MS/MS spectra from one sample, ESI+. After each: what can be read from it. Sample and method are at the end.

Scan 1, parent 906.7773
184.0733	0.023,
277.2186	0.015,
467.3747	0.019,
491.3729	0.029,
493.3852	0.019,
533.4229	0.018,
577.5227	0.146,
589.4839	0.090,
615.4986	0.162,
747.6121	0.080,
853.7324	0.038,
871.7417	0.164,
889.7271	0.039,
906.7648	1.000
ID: Best ion formula, uncertain: C55H104NO8+. Eluted at 8.8 min.
Peak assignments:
- 871.7417 C55H99O7+ (loss of H2O + NH3)
- 853.7324 C55H97O6+ (loss of 2 H2O + NH3)
- 747.6121 C46H83O7+ (loss of C9H21NO)
- 589.4839 C37H65O5+
- 577.5227 C37H69O4+
- 533.4229 C33H57O5+
- 493.3852 C37H49+
- 491.3729 C30H51O5+
- 467.3747 C28H51O5+
- 184.0733 C9H12O4+•

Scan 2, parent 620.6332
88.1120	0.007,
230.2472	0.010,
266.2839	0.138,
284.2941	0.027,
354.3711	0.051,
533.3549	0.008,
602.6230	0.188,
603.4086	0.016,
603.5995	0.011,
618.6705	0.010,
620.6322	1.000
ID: Ion formula C41H82NO2+; adduct and structure open. (p = 1.00). Eluted at 8.8 min.
Peak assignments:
- 620.6322 precursor
- 602.6230 C41H80NO+ (loss of H2O)
- 284.2941 C18H38NO+
- 266.2839 C18H36N+
- 230.2472 C14H32NO+
Chance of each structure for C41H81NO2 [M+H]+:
- CCCCCCCCCCCCCC=CC(O)C(C)NC(=O)CCCCCCCCCCCCCCCCCCCCCC (in silico): 21%
- not listed: 79%

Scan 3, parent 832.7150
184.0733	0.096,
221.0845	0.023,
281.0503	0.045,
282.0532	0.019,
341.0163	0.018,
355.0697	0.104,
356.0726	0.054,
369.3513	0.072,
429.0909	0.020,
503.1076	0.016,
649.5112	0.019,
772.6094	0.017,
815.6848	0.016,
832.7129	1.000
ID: Lipid: PC O-40:0 (C48H98NO7P, [M+H]+). Only the total of carbons and double bonds is known. Eluted at 8.9 min.
Peak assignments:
- 832.7129 precursor
- 369.3513 C27H45+
- 184.0733 C5H15NO4P+

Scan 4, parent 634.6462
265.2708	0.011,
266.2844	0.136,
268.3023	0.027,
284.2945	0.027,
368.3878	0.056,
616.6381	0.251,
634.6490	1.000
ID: Ion formula C42H84NO2+; adduct and structure open. (p = 1.00). Eluted at 8.9 min.
Peak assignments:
- 634.6490 precursor
- 616.6381 C42H82NO+ (loss of H2O)
- 368.3878 C24H50NO+
- 284.2945 C18H38NO+
- 266.2844 C18H36N+

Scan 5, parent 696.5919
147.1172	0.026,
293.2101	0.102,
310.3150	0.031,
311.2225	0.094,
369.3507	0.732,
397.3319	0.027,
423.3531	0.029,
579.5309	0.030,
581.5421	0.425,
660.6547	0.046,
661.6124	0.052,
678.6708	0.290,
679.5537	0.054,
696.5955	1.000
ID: Ion formula C45H78NO4+; adduct and structure open. Class: Steroids and steroid derivatives. (p = 0.96). Eluted at 9.0 min.
Peak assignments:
- 696.5955 precursor
- 369.3507 C27H45+
- 311.2225 C18H31O4+
- 293.2101 C18H29O3+

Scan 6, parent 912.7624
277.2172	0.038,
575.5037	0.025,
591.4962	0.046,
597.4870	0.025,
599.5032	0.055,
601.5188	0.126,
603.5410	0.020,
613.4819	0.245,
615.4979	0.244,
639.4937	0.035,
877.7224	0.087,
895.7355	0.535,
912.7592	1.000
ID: Level 3: C57H98O7 | [M+NH4]+ | TG 54:6;O or isomer. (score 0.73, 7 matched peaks). Eluted at 9.2 min.
Peak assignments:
- 912.7592 precursor
- 895.7355 C57H99O7+ (loss of NH3)
- 615.4979 C39H67O5+
- 613.4819 C39H65O5+
- 601.5188 C39H69O4+
- 599.5032 C39H67O4+
- 277.2172 C18H29O2+

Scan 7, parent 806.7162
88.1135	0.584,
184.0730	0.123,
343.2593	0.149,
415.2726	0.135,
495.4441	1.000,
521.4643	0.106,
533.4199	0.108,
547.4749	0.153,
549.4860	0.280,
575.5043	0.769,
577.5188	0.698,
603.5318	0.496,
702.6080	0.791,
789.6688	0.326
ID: Likely formula C50H92O6 ([M+NH4]+, ion C50H96NO6+). (p = 0.95). Eluted at 9.3 min.
Peak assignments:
- 577.5188 C37H69O4+
- 575.5043 C37H67O4+
- 549.4860 C35H65O4+
- 547.4749 C35H63O4+
- 495.4441 C31H59O4+
- 184.0730 C9H12O4+•

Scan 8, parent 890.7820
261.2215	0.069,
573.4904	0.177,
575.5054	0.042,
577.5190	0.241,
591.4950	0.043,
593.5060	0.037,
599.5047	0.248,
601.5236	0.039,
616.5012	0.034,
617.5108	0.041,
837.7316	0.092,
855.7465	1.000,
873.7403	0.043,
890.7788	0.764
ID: Likely formula C55H100O7 ([M+NH4]+, ion C55H104NO7+). Class: Glycerolipids. (p = 0.99). Eluted at 9.3 min.
Peak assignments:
- 890.7788 precursor
- 855.7465 C55H99O6+ (loss of H2O + NH3)
- 837.7316 C55H97O5+ (loss of 2 H2O + NH3)
- 577.5190 C37H69O4+
- 575.5054 C37H67O4+
- 573.4904 C37H65O4+
- 261.2215 C18H29O+

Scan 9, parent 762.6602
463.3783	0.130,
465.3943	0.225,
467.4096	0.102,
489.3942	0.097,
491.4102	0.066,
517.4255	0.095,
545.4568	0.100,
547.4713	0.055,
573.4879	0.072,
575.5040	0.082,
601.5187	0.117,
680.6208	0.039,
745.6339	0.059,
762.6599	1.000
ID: triacylglycerol; TG 44:3; C47H84O6; [M+NH4]+. Only the total of carbons and double bonds is known. Eluted at 9.3 min.
Peak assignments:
- 762.6599 precursor
- 745.6339 C47H85O6+ (loss of NH3)
- 680.6208 C42H82NO5+ (loss of C5H6O)
- 601.5187 C39H69O4+ (loss of C8H19NO2)
- 575.5040 C37H67O4+ (loss of C10H21NO2)
- 573.4879 C37H65O4+ (loss of C10H23NO2)
- 547.4713 C35H63O4+
- 545.4568 C35H61O4+
- 517.4255 C33H57O4+
- 491.4102 C31H55O4+
- 489.3942 C31H53O4+
- 467.4096 C29H55O4+
- 465.3943 C29H53O4+
- 463.3783 C29H51O4+

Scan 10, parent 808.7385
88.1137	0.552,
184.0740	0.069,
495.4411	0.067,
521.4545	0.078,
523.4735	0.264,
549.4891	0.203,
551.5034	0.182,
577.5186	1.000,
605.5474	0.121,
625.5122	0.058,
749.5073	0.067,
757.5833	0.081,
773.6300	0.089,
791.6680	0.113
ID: Ion formula C50H98NO6+; adduct and structure open. (p = 0.96). Eluted at 9.5 min.
Peak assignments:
- 577.5186 C37H69O4+
- 551.5034 C35H67O4+
- 549.4891 C35H65O4+
- 523.4735 C33H63O4+
- 521.4545 C33H61O4+
- 495.4411 C31H59O4+

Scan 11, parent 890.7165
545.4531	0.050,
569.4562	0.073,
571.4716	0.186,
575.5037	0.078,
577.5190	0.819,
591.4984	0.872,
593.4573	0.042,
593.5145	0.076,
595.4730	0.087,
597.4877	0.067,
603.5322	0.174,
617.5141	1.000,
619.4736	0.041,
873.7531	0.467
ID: Best ion formula, uncertain: C57H96NO6+. Eluted at 9.5 min.
Peak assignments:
- 619.4736 C41H63O4+
- 617.5141 C39H69O5+
- 597.4877 C39H65O4+
- 595.4730 C39H63O4+
- 593.5145 C37H69O5+
- 593.4573 C39H61O4+
- 591.4984 C37H67O5+
- 577.5190 C37H69O4+
- 575.5037 C37H67O4+
- 571.4716 C37H63O4+
- 569.4562 C37H61O4+

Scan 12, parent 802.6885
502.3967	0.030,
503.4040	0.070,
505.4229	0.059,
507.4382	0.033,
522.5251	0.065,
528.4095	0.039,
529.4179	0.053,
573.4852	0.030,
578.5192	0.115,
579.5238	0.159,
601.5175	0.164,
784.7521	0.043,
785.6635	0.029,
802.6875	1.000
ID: Formula only (level 4): ion C50H92NO6+; adduct uncertain. Eluted at 9.6 min.
Peak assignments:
- 802.6875 precursor
- 785.6635 C50H89O6+ (loss of NH3)
- 601.5175 C39H69O4+
- 522.5251 C34H68NO2+

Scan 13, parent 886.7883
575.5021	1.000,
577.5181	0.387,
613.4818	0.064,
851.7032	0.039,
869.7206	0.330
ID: Likely formula C56H100O6 ([M+NH4]+, ion C56H104NO6+). (p = 0.99). Eluted at 9.7 min.
Peak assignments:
- 577.5181 C37H69O4+
- 575.5021 C37H67O4+

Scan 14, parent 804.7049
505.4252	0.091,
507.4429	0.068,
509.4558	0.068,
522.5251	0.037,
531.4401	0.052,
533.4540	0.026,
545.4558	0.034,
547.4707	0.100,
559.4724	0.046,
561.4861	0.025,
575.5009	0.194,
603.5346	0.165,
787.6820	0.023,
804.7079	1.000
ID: [M+NH4]+ of TG 47:3, C50H90O6 (rule-based lipid annotation). Eluted at 9.8 min.
Peak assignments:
- 804.7079 precursor
- 787.6820 C50H91O6+ (loss of NH3)
- 603.5346 C39H71O4+
- 561.4861 C36H65O4+
- 559.4724 C36H63O4+
- 547.4707 C35H63O4+
- 545.4558 C35H61O4+
- 531.4401 C34H59O4+
- 522.5251 C34H68NO2+
- 509.4558 C32H61O4+
- 507.4429 C32H59O4+
- 505.4252 C32H57O4+

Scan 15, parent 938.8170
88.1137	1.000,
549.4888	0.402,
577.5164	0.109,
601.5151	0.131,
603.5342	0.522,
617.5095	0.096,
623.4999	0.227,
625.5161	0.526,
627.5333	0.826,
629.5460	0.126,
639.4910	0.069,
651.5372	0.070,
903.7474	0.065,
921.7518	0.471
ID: Level 4: C60H108NO6+. Eluted at 9.9 min.
Peak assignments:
- 651.5372 C43H71O4+
- 627.5333 C41H71O4+
- 603.5342 C39H71O4+
- 549.4888 C35H65O4+

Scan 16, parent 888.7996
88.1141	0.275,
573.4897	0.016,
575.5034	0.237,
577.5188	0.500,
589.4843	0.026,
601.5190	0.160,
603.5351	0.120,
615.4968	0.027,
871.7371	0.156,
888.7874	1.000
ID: Ion formula C56H106NO6+; adduct and structure open. (p = 0.91). Eluted at 9.9 min.
Peak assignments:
- 603.5351 C39H71O4+
- 601.5190 C39H69O4+
- 589.4843 C37H65O5+
- 577.5188 C37H69O4+
- 575.5034 C37H67O4+

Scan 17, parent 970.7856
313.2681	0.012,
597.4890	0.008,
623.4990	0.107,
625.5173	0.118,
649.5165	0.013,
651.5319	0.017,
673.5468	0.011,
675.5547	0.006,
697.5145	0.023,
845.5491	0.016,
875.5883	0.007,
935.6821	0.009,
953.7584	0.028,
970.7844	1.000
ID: Ion formula C61H105NNaO6+; adduct and structure open. This ion alone may not settle the call. (p = 0.93). Eluted at 10.1 min.
Peak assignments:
- 970.7844 precursor
- 953.7584 C61H102NaO6+ (loss of NH3)
- 697.5145 C45H70NaO4+
- 651.5319 C41H72NaO4+
- 649.5165 C41H70NaO4+
- 623.4990 C39H68NaO4+

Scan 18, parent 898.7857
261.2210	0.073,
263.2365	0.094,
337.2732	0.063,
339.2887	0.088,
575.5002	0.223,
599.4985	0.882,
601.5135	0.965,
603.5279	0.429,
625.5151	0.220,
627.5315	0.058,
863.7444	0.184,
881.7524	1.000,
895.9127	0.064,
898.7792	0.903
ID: Precursor ion composition C57H104NO6+; no structure assigned. Eluted at 10.2 min.
Peak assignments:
- 898.7792 precursor
- 339.2887 C21H39O3+
- 337.2732 C21H37O3+
- 263.2365 C18H31O+
- 261.2210 C18H29O+

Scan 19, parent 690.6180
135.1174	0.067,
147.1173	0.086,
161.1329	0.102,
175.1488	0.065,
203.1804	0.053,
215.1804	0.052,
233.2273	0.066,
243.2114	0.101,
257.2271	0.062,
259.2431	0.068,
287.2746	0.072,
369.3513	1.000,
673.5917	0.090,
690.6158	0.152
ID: Lipid: CE 20:4 (C47H76O2, [M+NH4]+). Eluted at 10.5 min.
Peak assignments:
- 690.6158 precursor
- 673.5917 C47H77O2+ (loss of NH3)
- 369.3513 C27H45+
- 287.2746 C21H35+
- 259.2431 C19H31+
- 257.2271 C19H29+
- 243.2114 C18H27+
- 233.2273 C17H29+
- 215.1804 C16H23+
- 203.1804 C15H23+
- 175.1488 C13H19+
- 161.1329 C12H17+
- 147.1173 C11H15+
- 135.1174 C10H15+

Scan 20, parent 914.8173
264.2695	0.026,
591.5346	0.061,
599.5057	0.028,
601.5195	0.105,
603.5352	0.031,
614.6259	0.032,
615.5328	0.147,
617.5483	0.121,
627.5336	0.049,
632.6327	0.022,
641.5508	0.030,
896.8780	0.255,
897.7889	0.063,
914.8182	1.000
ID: Lipid: TG 55:4 (C58H104O6, [M+NH4]+). Eluted at 10.6 min.
Peak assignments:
- 914.8182 precursor
- 897.7889 C58H105O6+ (loss of NH3)
- 641.5508 C42H73O4+
- 632.6327 C42H82NO2+
- 627.5336 C41H71O4+
- 617.5483 C40H73O4+
- 615.5328 C40H71O4+
- 614.6259 C42H80NO+
- 603.5352 C39H71O4+
- 601.5195 C39H69O4+
- 599.5057 C39H67O4+
- 591.5346 C38H71O4+
- 264.2695 C18H34N+

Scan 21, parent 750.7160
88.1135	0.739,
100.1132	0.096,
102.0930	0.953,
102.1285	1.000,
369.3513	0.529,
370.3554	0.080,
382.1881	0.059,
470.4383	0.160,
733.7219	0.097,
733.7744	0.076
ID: The ion is best explained as C51H92NO2+. Eluted at 10.7 min.
Peak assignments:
- 470.4383 C32H56NO+
- 369.3513 C27H45+
- 102.1285 C6H16N+
- 100.1132 C6H14N+

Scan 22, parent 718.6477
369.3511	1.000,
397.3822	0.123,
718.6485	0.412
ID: CE 22:4, C49H80O2, [M+NH4]+; cholesteryl ester by its class-specific fragments. Double-bond position and branching are not determined. Eluted at 10.8 min.
Peak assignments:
- 718.6485 precursor
- 397.3822 C29H49+
- 369.3511 C27H45+

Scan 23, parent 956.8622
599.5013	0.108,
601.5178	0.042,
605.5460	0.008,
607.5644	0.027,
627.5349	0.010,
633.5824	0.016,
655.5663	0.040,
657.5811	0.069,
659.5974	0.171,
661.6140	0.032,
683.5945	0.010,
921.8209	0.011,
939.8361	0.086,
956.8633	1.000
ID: triacylglycerol; TG 58:4; C61H110O6; [M+NH4]+. Eluted at 10.9 min.
Peak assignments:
- 956.8633 precursor
- 939.8361 C61H111O6+ (loss of NH3)
- 661.6140 C43H81O4+
- 659.5974 C43H79O4+
- 657.5811 C43H77O4+
- 655.5663 C43H75O4+
- 633.5824 C41H77O4+
- 627.5349 C41H71O4+
- 607.5644 C39H75O4+
- 601.5178 C39H69O4+
- 599.5013 C39H67O4+

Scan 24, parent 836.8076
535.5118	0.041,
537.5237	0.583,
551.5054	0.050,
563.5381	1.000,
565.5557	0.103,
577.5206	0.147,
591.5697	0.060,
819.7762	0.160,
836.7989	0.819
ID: C53H102O5, seen as [M+NH4]+: TG O-50:1. Sum composition; the individual chains are not resolved. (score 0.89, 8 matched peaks). Eluted at 11.0 min.
Peak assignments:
- 836.7989 precursor
- 565.5557 C37H73O3+
- 563.5381 C37H71O3+
- 551.5054 C35H67O4+
- 537.5237 C35H69O3+

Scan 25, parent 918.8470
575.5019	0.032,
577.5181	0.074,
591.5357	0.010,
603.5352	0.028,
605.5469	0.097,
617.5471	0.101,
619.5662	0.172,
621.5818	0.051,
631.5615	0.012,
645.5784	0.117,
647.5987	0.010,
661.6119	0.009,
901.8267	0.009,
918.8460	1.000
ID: [M+NH4]+ of TG 55:2, C58H108O6 (rule-based lipid annotation). Only the total of carbons and double bonds is known. Eluted at 11.0 min.
Peak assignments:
- 918.8460 precursor
- 901.8267 C58H109O6+ (loss of NH3)
- 661.6119 C43H81O4+
- 647.5987 C42H79O4+
- 621.5818 C40H77O4+
- 619.5662 C40H75O4+
- 603.5352 C39H71O4+
- 591.5357 C38H71O4+
- 577.5181 C37H69O4+
- 575.5019 C37H67O4+

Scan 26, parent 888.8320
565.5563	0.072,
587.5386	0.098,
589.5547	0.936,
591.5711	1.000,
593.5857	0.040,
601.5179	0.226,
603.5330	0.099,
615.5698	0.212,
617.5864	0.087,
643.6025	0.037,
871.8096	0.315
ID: Best ion formula, uncertain: C57H110NO5+. Eluted at 11.0 min.
Peak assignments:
- 871.8096 C57H107O5+ (loss of NH3)
- 617.5864 C41H77O3+
- 615.5698 C41H75O3+
- 603.5330 C39H71O4+
- 591.5711 C39H75O3+
- 589.5547 C39H73O3+
- 587.5386 C39H71O3+
- 565.5563 C37H73O3+

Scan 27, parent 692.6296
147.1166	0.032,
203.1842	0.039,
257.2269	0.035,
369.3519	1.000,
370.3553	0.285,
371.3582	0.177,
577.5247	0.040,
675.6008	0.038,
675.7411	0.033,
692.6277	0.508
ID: [M+NH4]+ of CE 20:3, C47H78O2 (rule-based lipid annotation). Double-bond position and branching are not determined. Eluted at 11.0 min.
Peak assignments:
- 692.6277 precursor
- 369.3519 C27H45+

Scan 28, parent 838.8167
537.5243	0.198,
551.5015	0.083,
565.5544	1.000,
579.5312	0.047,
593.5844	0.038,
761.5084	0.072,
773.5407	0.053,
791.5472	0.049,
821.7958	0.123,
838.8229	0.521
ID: Best ion formula, uncertain: C53H108NO5+. Eluted at 11.2 min.
Peak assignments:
- 838.8229 precursor
- 821.7958 C53H105O5+ (loss of NH3)
- 565.5544 C37H73O3+
- 537.5243 C35H69O3+

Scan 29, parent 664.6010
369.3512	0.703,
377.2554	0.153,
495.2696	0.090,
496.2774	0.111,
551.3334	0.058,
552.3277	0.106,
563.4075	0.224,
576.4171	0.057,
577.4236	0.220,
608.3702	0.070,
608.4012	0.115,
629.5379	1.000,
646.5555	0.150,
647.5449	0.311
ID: cholesteryl ester; CE 18:3; C45H74O2; [M+NH4]+. Eluted at 11.8 min.
Peak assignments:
- 369.3512 C27H45+

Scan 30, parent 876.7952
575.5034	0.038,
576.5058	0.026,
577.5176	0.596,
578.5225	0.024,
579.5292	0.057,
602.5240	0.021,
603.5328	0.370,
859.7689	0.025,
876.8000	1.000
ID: Likely formula C55H102O6 ([M+NH4]+, ion C55H106NO6+). (p = 1.00). Eluted at 12.6 min.
Peak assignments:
- 876.8000 precursor
- 603.5328 C39H71O4+
- 577.5176 C37H69O4+
- 575.5034 C37H67O4+

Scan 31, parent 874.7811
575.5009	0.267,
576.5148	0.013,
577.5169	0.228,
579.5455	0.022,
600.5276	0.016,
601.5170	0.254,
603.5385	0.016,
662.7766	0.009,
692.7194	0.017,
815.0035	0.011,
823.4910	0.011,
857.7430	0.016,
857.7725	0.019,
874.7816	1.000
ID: Level 3: TG 52:3 | C55H100O6 | [M+NH4]+. Only the total of carbons and double bonds is known. Eluted at 15.1 min.
Peak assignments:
- 874.7816 precursor
- 603.5385 C39H71O4+
- 601.5170 C39H69O4+

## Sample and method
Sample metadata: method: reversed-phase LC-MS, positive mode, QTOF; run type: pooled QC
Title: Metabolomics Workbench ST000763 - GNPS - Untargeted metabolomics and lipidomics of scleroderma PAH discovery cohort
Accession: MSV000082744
